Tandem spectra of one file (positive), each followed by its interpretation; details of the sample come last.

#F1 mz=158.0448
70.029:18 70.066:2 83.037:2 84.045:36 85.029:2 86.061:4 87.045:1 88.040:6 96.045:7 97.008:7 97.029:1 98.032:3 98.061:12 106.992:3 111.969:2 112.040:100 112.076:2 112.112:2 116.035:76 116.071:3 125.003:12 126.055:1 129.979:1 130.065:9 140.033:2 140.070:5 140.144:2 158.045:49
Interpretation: Composition C6H8NO4+; not identified further. Estimated probability 0.99. RT 7.0 min.
Peak formulas, by exact mass: 158.045 precursor | 116.035 C4H6NO3+ (loss of C2H2O) | 112.040 C5H6NO2+ (loss of CH2O2) | 96.045 C5H6NO+ (loss of CH2O3) | 88.040 C3H6NO2+ (loss of C3H2O2) | 86.061 C4H8NO+ (loss of C2O3) | 84.045 C4H6NO+ (loss of C2H2O3) | 70.029 C3H4NO+ (loss of C3H4O3)
Structure candidates, most likely first: 3-hydroxy-2-(2-oxopropanoylamino)propanoic acid, CC(=O)C(=O)NC(CO)C(=O)O as [M+H-H2O]+ 8% | 2-(ethynylamino)butanedioic acid, C#CNC(CC(=O)O)C(=O)O as [M+H]+ 8% | Clavam-2-carboxylate, O=C(O)C1CN2C(=O)CC2O1 as [M+H]+ 4% | other 80%

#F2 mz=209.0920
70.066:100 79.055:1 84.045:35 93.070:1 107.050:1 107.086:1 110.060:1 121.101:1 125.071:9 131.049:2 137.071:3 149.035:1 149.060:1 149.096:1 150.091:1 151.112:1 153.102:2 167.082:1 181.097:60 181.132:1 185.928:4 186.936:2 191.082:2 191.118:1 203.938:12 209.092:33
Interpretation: Composition C10H13N2O3+; not identified further. Likely class: Carboxylic acids and derivatives. Estimated probability 1.00. RT 7.0 min.
Peak formulas, by exact mass: 209.092 precursor | 181.097 C9H13N2O2+ (loss of CO) | 125.071 C6H9N2O+ (loss of C4H4O2) | 84.045 C4H6NO+ | 70.066 C4H8N+
Structure candidates, most likely first: 1,7-diazatricyclo[7.3.0.03,7]dodecane-2,6,8-trione, O=C1C2CCC(=O)N2C(=O)C2CCCN12 as [M+H]+ 21% | Cyclo(Pro-Glu), O=C(O)CCC1NC(=O)C2CCCN2C1=O as [M+H-H2O]+ 10% | PyroGlu-Pro, O=C1CCC(C(=O)N2CCCC2C(=O)O)N1 as [M+H-H2O]+ 6% | other 63%

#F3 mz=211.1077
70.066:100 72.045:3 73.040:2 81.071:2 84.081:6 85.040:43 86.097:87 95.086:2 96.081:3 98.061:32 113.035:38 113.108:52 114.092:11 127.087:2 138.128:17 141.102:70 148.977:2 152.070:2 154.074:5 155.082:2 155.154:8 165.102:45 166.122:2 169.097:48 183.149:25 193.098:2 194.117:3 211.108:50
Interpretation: Composition C10H15N2O3+; not identified further. Estimated probability 0.99. RT 7.1 min.
Peak formulas, by exact mass: 211.108 precursor | 169.097 C8H13N2O2+ (loss of C2H2O) | 165.102 C9H13N2O+ (loss of CH2O2) | 141.102 C7H13N2O+ (loss of C3H2O2) | 114.092 C6H12NO+ (loss of C4H3NO2) | 113.108 C6H13N2+ (loss of C4H2O3) | 113.035 C4H5N2O2+ (loss of C6H10O) | 98.061 C5H8NO+ | 86.097 C5H12N+ | 85.040 C3H5N2O+ | 84.081 C5H10N+ | 70.066 C4H8N+

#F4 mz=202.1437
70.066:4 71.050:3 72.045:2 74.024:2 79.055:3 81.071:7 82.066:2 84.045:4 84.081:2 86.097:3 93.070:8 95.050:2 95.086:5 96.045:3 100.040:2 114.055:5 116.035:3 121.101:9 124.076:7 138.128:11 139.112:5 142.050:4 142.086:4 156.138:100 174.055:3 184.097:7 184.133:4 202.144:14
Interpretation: C10H20NO3+; most likely C10H19NO3 as [M+H]+. No structure assigned. Likely class: Carboxylic acids and derivatives. Estimated probability 0.96. RT 7.4 min.
Peak formulas, by exact mass: 202.144 precursor | 156.138 C9H18NO+ (loss of CH2O2) | 139.112 C9H15O+ (loss of CH5NO2) | 138.128 C9H16N+ (loss of CH2O2 + H2O) | 124.076 C7H10NO+ (loss of C3H10O2) | 121.101 C9H13+ (loss of CH7NO3) | 114.055 C5H8NO2+ (loss of C5H12O) | 95.086 C7H11+ | 93.070 C7H9+ | 81.071 C6H9+
Structure candidates for C10H19NO3 [M+H]+, most likely first: 2-amino-8-oxodecanoic acid, CCC(=O)CCCCCC(N)C(=O)O 8% | 2-amino-9-oxodecanoic acid, CC(=O)CCCCCCC(N)C(=O)O (in silico) 4% | 2-amino-10-oxodecanoic acid, NC(CCCCCCCC=O)C(=O)O 4% | other 84%

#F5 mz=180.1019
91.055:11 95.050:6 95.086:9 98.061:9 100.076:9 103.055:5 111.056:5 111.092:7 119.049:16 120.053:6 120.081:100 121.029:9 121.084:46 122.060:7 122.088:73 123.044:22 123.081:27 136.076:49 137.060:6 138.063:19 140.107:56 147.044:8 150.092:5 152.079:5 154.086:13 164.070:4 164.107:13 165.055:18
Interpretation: C10H14NO2+; most likely C10H13NO2 as [M+H]+. No structure assigned. Estimated probability 0.93. RT 7.5 min.
Peak formulas, by exact mass: 164.070 C9H10NO2+ (loss of CH4) | 154.086 C8H12NO2+ (loss of C2H2) | 150.092 C9H12NO+ (loss of CH2O) | 137.060 C8H9O2+ (loss of C2H5N) | 136.076 C8H10NO+ (loss of C2H4O) | 123.081 C8H11O+ (loss of C2H3NO) | 123.044 C7H7O2+ (loss of C3H7N) | 122.060 C7H8NO+ (loss of C3H6O) | 121.029 C7H5O2+ (loss of C3H9N) | 120.081 C8H10N+ (loss of C2H4O2) | 119.049 C8H7O+ (loss of C2H7NO) | 103.055 C8H7+ (loss of C2H7NO2) | 100.076 C5H10NO+ (loss of C5H4O) | 98.061 C5H8NO+ (loss of C5H6O) | 95.086 C7H11+ (loss of C3H3NO2) | 95.050 C6H7O+ (loss of C4H7NO) | 91.055 C7H7+ (loss of C3H7NO2)

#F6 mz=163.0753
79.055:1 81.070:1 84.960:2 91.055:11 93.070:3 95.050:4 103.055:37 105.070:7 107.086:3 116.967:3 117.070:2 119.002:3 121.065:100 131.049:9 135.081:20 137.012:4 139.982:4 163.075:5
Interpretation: Composition C10H11O2+; not identified further. Estimated probability 1.00. RT 7.5 min.
Peak formulas, by exact mass: 163.075 precursor | 135.081 C9H11O+ (loss of CO) | 131.049 C9H7O+ (loss of CH4O) | 121.065 C8H9O+ (loss of C2H2O) | 105.070 C8H9+ (loss of C2H2O2) | 103.055 C8H7+ (loss of C2H4O2) | 91.055 C7H7+ (loss of C3H4O2)

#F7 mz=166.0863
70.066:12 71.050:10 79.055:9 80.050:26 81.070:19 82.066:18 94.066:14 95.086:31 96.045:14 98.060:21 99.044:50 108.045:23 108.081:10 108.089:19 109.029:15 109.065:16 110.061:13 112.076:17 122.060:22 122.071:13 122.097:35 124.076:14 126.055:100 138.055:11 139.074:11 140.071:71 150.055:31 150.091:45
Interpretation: Composition C9H12NO2+; not identified further. Estimated probability 1.00. RT 7.6 min.
Peak formulas, by exact mass: 150.055 C8H8NO2+ (loss of CH4) | 140.071 C7H10NO2+ (loss of C2H2) | 138.055 C7H8NO2+ (loss of C2H4) | 126.055 C6H8NO2+ (loss of C3H4) | 124.076 C7H10NO+ (loss of C2H2O) | 122.097 C8H12N+ (loss of CO2) | 122.060 C7H8NO+ (loss of C2H4O) | 112.076 C6H10NO+ (loss of C3H2O) | 110.061 C6H8NO+ (loss of C3H4O) | 109.065 C7H9O+ (loss of C2H3NO) | 109.029 C6H5O2+ (loss of C3H7N) | 108.081 C7H10N+ (loss of C2H2O2) | 108.045 C6H6NO+ (loss of C3H6O) | 99.044 C5H7O2+ (loss of C4H5N) | 98.060 C5H8NO+ (loss of C4H4O) | 96.045 C5H6NO+ (loss of C4H6O) | 95.086 C7H11+ (loss of C2HNO2) | 94.066 C6H8N+ (loss of C3H4O2) | 82.066 C5H8N+ (loss of C4H4O2) | 81.070 C6H9+ (loss of C3H3NO2) | 80.050 C5H6N+ (loss of C4H6O2) | 79.055 C6H7+ (loss of C3H5NO2) | 71.050 C4H7O+ (loss of C5H5NO) | 70.066 C4H8N+ (loss of C5H4O2)

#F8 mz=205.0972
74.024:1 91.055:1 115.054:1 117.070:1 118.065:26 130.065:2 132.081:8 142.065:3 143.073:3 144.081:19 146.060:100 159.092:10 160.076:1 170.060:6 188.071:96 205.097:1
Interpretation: Tryptophan, C11H12N2O2, [M+H]+, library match (level 2). SMILES NC(Cc1c[nH]c2ccccc12)C(=O)O The spectrum does not separate it from O=C(O)CNCc1c[nH]c2ccccc12. RT 7.6 min.
Peak formulas, by exact mass: 205.097 precursor | 188.071 C11H10NO2+ (loss of NH3) | 170.060 C11H8NO+ (loss of H2O + NH3) | 160.076 C10H10NO+ (loss of CH3NO) | 159.092 C10H11N2+ (loss of CH2O2) | 146.060 C9H8NO+ (loss of C2H5NO) | 144.081 C10H10N+ (loss of CH3NO2) | 142.065 C10H8N+ (loss of CH5NO2) | 132.081 C9H10N+ (loss of C2H3NO2) | 130.065 C9H8N+ (loss of C2H5NO2) | 118.065 C8H8N+ (loss of C3H5NO2) | 117.070 C9H9+ (loss of C2H4N2O2) | 115.054 C9H7+ (loss of C2H6N2O2) | 91.055 C7H7+ | 74.024 C2H4NO2+

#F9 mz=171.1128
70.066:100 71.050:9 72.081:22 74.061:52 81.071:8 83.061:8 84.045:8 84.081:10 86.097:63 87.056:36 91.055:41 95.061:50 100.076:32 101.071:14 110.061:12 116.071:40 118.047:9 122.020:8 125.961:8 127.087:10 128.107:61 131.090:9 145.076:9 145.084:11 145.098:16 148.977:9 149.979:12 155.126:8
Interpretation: Composition C8H15N2O2+; not identified further. Estimated probability 0.99. RT 7.6 min.
Peak formulas, by exact mass: 145.098 C6H13N2O2+ (loss of C2H2) | 128.107 C7H14NO+ (loss of HNCO) | 127.087 C6H11N2O+ (loss of C2H4O) | 116.071 C5H10NO2+ (loss of C3H5N) | 110.061 C6H8NO+ (loss of C2H7NO) | 101.071 C4H9N2O+ (loss of C4H6O) | 100.076 C5H10NO+ (loss of C3H5NO) | 95.061 C5H7N2+ (loss of C3H8O2) | 91.055 C7H7+ (loss of CH8N2O2) | 87.056 C3H7N2O+ (loss of C5H8O) | 86.097 C5H12N+ (loss of C3H3NO2) | 84.081 C5H10N+ (loss of C3H5NO2) | 84.045 C4H6NO+ (loss of C4H9NO) | 83.061 C4H7N2+ (loss of C4H8O2) | 81.071 C6H9+ (loss of C2H6N2O2) | 74.061 C3H8NO+ (loss of C5H7NO) | 72.081 C4H10N+ (loss of C4H5NO2) | 71.050 C4H7O+ | 70.066 C4H8N+

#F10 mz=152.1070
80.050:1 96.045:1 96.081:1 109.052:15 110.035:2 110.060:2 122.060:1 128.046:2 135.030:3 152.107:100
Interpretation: C9H14NO+; most likely C9H13NO as [M+H]+. No structure assigned. Estimated probability 0.94. RT 7.6 min.
Peak formulas, by exact mass: 152.107 precursor | 122.060 C7H8NO+ (loss of C2H6) | 110.060 C6H8NO+ (loss of C3H6) | 109.052 C6H7NO+• | 96.081 C6H10N+ (loss of C3H4O) | 96.045 C5H6NO+ (loss of C4H8) | 80.050 C5H6N+ (loss of C4H8O)

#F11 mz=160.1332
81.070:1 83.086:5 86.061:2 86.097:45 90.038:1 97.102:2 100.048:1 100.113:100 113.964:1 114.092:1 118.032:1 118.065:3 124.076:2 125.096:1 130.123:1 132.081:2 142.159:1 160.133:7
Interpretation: Composition C8H18NO2+; not identified further. Likely class: Carboxylic acids and derivatives. Estimated probability 1.00. RT 7.7 min.
Peak formulas, by exact mass: 160.133 precursor | 100.113 C6H14N+ (loss of C2H4O2) | 86.097 C5H12N+ (loss of C3H6O2) | 83.086 C6H11+ (loss of C2H7NO2)

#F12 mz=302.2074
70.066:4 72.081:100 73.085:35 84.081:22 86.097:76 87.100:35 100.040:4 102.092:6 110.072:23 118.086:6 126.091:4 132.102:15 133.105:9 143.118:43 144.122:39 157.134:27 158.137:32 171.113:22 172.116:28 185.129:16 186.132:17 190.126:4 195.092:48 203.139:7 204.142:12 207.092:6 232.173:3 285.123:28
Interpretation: C14H28N3O4+; most likely C14H27N3O4 as [M+H]+. No structure assigned. Estimated probability 0.93. RT 7.8 min.
Peak formulas, by exact mass: 203.139 C9H19N2O3+ (loss of C5H9NO) | 185.129 C9H17N2O2+ | 171.113 C8H15N2O2+ | 157.134 C8H17N2O+ | 143.118 C7H15N2O+ | 132.102 C6H14NO2+ | 118.086 C5H12NO2+ | 110.072 C5H8N3+ | 102.092 C5H12NO+ | 100.040 C4H6NO2+ | 86.097 C5H12N+ | 84.081 C5H10N+ | 72.081 C4H10N+ | 70.066 C4H8N+

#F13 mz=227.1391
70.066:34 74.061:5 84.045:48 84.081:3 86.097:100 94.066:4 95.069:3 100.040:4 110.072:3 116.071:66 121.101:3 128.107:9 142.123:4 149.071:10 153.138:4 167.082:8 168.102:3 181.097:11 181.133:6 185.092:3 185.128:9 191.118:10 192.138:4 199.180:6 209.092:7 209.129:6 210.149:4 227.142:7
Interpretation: C11H19N2O3+; most likely C11H18N2O3 as [M+H]+. No structure assigned. Estimated probability 0.83. RT 7.8 min.
Peak formulas, by exact mass: 227.142 precursor | 209.129 C11H17N2O2+ (loss of H2O) | 191.118 C11H15N2O+ (loss of 2 H2O) | 185.128 C9H17N2O2+ (loss of C2H2O) | 181.133 C10H17N2O+ (loss of CH2O2) | 181.097 C9H13N2O2+ (loss of C2H6O) | 167.082 C8H11N2O2+ (loss of C3H8O) | 153.138 C9H17N2+ (loss of C2H2O3) | 149.071 C8H9N2O+ (loss of C3H10O2) | 128.107 C7H14NO+ (loss of C4H5NO2) | 116.071 C5H10NO2+ | 94.066 C6H8N+ | 86.097 C5H12N+ | 84.045 C4H6NO+ | 74.061 C3H8NO+ | 70.066 C4H8N+

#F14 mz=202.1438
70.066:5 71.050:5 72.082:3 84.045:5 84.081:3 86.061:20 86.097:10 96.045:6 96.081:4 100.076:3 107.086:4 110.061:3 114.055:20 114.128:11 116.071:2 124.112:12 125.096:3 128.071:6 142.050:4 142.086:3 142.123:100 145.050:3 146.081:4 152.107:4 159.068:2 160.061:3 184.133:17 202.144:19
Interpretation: C10H20NO3+; most likely C10H19NO3 as [M+H]+. No structure assigned. Estimated probability 0.92. RT 7.9 min.
Peak formulas, by exact mass: 202.144 precursor | 184.133 C10H18NO2+ (loss of H2O) | 146.081 C6H12NO3+ (loss of C4H8) | 142.123 C8H16NO+ (loss of C2H4O2) | 128.071 C6H10NO2+ (loss of C4H10O) | 124.112 C8H14N+ (loss of C2H6O3) | 114.128 C7H16N+ (loss of C3H4O3) | 114.055 C5H8NO2+ (loss of C5H12O) | 107.086 C8H11+ (loss of C2H9NO3) | 96.081 C6H10N+ | 96.045 C5H6NO+ | 86.097 C5H12N+ | 86.061 C4H8NO+ | 84.045 C4H6NO+ | 71.050 C4H7O+ | 70.066 C4H8N+

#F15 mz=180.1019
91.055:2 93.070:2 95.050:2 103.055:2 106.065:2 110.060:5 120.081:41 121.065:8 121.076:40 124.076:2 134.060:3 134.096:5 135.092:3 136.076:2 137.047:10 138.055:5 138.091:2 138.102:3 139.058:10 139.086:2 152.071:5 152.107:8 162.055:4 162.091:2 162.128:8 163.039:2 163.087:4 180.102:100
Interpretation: Composition C10H14NO2+; not identified further. May be an in-source fragment. Estimated probability 0.99. RT 7.9 min.
Peak formulas, by exact mass: 180.102 precursor | 162.091 C10H12NO+ (loss of H2O) | 152.107 C9H14NO+ (loss of CO) | 152.071 C8H10NO2+ (loss of C2H4) | 138.091 C8H12NO+ (loss of C2H2O) | 138.055 C7H8NO2+ (loss of C3H6) | 137.047 C7H7NO2+• | 136.076 C8H10NO+ (loss of C2H4O) | 134.096 C9H12N+ (loss of CH2O2) | 134.060 C8H8NO+ (loss of C2H6O) | 124.076 C7H10NO+ (loss of C3H4O) | 121.065 C8H9O+ (loss of C2H5NO) | 120.081 C8H10N+ (loss of C2H4O2) | 110.060 C6H8NO+ (loss of C4H6O) | 106.065 C7H8N+ (loss of C3H6O2) | 103.055 C8H7+ (loss of C2H7NO2) | 95.050 C6H7O+ (loss of C4H7NO) | 93.070 C7H9+ (loss of C3H5NO2) | 91.055 C7H7+ (loss of C3H7NO2)

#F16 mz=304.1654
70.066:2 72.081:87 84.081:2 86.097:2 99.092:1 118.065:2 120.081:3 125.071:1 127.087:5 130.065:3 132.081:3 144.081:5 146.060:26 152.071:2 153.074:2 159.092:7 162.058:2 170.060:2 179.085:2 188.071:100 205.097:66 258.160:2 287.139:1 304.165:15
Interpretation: [M+H]+, C16H21N3O3, CC(C)C(N)C(=O)NC(Cc1c[nH]c2ccccc12)C(=O)O, Val-trp [level 2]. RT 7.9 min.
Peak formulas, by exact mass: 304.165 precursor | 287.139 C16H19N2O3+ (loss of NH3) | 258.160 C15H20N3O+ (loss of CH2O2) | 205.097 C11H13N2O2+ (loss of C5H9NO) | 188.071 C11H10NO2+ | 170.060 C11H8NO+ | 159.092 C10H11N2+ tryptophan immonium | 146.060 C9H8NO+ | 144.081 C10H10N+ | 132.081 C9H10N+ | 130.065 C9H8N+ indolylmethyl (quinolinium) | 127.087 C6H11N2O+ | 120.081 C8H10N+ | 86.097 C5H12N+ | 84.081 C5H10N+ | 72.081 C4H10N+ valine immonium | 70.066 C4H8N+

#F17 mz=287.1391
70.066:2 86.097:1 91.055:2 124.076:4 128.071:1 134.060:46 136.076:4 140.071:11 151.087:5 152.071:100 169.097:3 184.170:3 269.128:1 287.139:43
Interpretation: C16H19N2O3+; most likely C16H18N2O3 as [M+H]+. No structure assigned. Likely class: Pyridines and derivatives. Estimated probability 0.98. RT 8.1 min.
Peak formulas, by exact mass: 287.139 precursor | 152.071 C8H10NO2+ | 151.087 C8H11N2O+ | 140.071 C7H10NO2+ | 134.060 C8H8NO+
Structure candidates for C16H18N2O3 [M+H]+, most likely first: Cc1ncc(CO)c(CNC(=O)Cc2ccccc2)c1O (in silico) 20% | Cc1ncc(CO)c(CNC2COc3ccccc32)c1O 10% | other 70%

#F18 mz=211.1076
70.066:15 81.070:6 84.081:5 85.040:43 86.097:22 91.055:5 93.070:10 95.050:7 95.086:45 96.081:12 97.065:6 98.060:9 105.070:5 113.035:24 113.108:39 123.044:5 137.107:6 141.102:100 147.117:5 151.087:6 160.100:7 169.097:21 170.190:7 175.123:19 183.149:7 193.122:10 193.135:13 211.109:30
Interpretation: C10H15N2O3+; most likely C10H14N2O3 as [M+H]+. No structure assigned. Estimated probability 0.72. RT 8.1 min.
Peak formulas, by exact mass: 211.109 precursor | 169.097 C8H13N2O2+ (loss of C2H2O) | 151.087 C8H11N2O+ (loss of C2H4O2) | 141.102 C7H13N2O+ (loss of C3H2O2) | 137.107 C8H13N2+ (loss of C2H2O3) | 123.044 C7H7O2+ (loss of C3H8N2O) | 113.108 C6H13N2+ (loss of C4H2O3) | 113.035 C4H5N2O2+ (loss of C6H10O) | 105.070 C8H9+ | 98.060 C5H8NO+ | 97.065 C6H9O+ | 96.081 C6H10N+ | 95.086 C7H11+ | 95.050 C6H7O+ | 93.070 C7H9+ | 91.055 C7H7+ | 86.097 C5H12N+ | 85.040 C3H5N2O+ | 84.081 C5H10N+ | 81.070 C6H9+ | 70.066 C4H8N+

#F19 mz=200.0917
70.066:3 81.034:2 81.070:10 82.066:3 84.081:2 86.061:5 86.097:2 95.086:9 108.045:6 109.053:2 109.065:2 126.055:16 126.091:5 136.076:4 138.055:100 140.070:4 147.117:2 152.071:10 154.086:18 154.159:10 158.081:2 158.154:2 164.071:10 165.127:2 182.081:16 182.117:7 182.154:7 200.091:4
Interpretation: Composition C9H14NO4+; not identified further. Estimated probability 0.99. RT 8.1 min.
Peak formulas, by exact mass: 200.091 precursor | 182.081 C9H12NO3+ (loss of H2O) | 164.071 C9H10NO2+ (loss of 2 H2O) | 154.086 C8H12NO2+ (loss of CH2O2) | 152.071 C8H10NO2+ (loss of CH4O2) | 140.070 C7H10NO2+ (loss of C2H4O2) | 138.055 C7H8NO2+ (loss of C2H6O2) | 126.091 C7H12NO+ (loss of C2H2O3) | 126.055 C6H8NO2+ (loss of C3H6O2) | 108.045 C6H6NO+ (loss of C3H8O3) | 95.086 C7H11+ | 86.061 C4H8NO+ | 81.070 C6H9+

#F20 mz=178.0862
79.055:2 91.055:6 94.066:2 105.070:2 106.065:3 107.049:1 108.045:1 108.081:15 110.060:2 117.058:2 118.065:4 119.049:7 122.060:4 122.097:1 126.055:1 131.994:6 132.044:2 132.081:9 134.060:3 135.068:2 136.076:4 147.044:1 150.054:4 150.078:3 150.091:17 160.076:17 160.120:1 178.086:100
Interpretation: Composition C10H12NO2+; not identified further. Estimated probability 0.99. RT 8.1 min.
Peak formulas, by exact mass: 178.086 precursor | 160.076 C10H10NO+ (loss of H2O) | 150.091 C9H12NO+ (loss of CO) | 150.054 C8H8NO2+ (loss of C2H4) | 147.044 C9H7O2+ (loss of CH5N) | 136.076 C8H10NO+ (loss of C2H2O) | 135.068 C8H9NO+• | 134.060 C8H8NO+ (loss of C2H4O) | 132.081 C9H10N+ (loss of CH2O2) | 132.044 C8H6NO+ (loss of C2H6O) | 126.055 C6H8NO2+ (loss of C4H4) | 122.097 C8H12N+ (loss of C2O2) | 122.060 C7H8NO+ (loss of C3H4O) | 119.049 C8H7O+ (loss of C2H5NO) | 118.065 C8H8N+ (loss of C2H4O2) | 110.060 C6H8NO+ (loss of C4H4O) | 108.081 C7H10N+ (loss of C3H2O2) | 108.045 C6H6NO+ (loss of C4H6O) | 107.049 C7H7O+ (loss of C3H5NO) | 106.065 C7H8N+ (loss of C3H4O2) | 105.070 C8H9+ (loss of C2H3NO2) | 94.066 C6H8N+ (loss of C4H4O2) | 91.055 C7H7+ (loss of C3H5NO2) | 79.055 C6H7+ (loss of C4H5NO2)

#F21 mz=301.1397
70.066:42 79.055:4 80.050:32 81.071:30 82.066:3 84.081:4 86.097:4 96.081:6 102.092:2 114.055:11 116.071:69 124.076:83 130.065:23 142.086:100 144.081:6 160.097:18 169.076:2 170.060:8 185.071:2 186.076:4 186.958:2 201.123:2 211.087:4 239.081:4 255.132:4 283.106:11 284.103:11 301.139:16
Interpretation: C13H21N2O6+; most likely C13H20N2O6 as [M+H]+. No structure assigned. Estimated probability 0.91. RT 8.1 min.
Peak formulas, by exact mass: 301.139 precursor | 283.106 C13H17NO6+• | 211.087 C13H11N2O+ (loss of H10O5) | 186.076 C8H12NO4+ | 170.060 C11H8NO+ | 160.097 C7H14NO3+ | 144.081 C10H10N+ | 142.086 C7H12NO2+ | 130.065 C9H8N+ | 124.076 C7H10NO+ | 116.071 C5H10NO2+ | 114.055 C5H8NO2+ | 96.081 C6H10N+ | 81.071 C6H9+ | 80.050 C5H6N+ | 70.066 C4H8N+

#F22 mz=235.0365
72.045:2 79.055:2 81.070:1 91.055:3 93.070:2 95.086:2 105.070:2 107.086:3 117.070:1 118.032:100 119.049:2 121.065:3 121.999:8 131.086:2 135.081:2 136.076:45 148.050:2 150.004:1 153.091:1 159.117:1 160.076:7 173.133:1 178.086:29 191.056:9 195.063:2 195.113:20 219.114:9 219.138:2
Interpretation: No annotation. RT 8.2 min.

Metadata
Organism or sample type: Streptomyces scabies
Acquired on: Q Exactive
Study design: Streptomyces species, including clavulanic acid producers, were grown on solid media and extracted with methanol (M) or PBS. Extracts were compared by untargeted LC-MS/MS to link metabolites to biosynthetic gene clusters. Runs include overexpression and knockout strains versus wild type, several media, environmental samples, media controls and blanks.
Medium: OBA
Extract: methanol
Genotype: knockout
Data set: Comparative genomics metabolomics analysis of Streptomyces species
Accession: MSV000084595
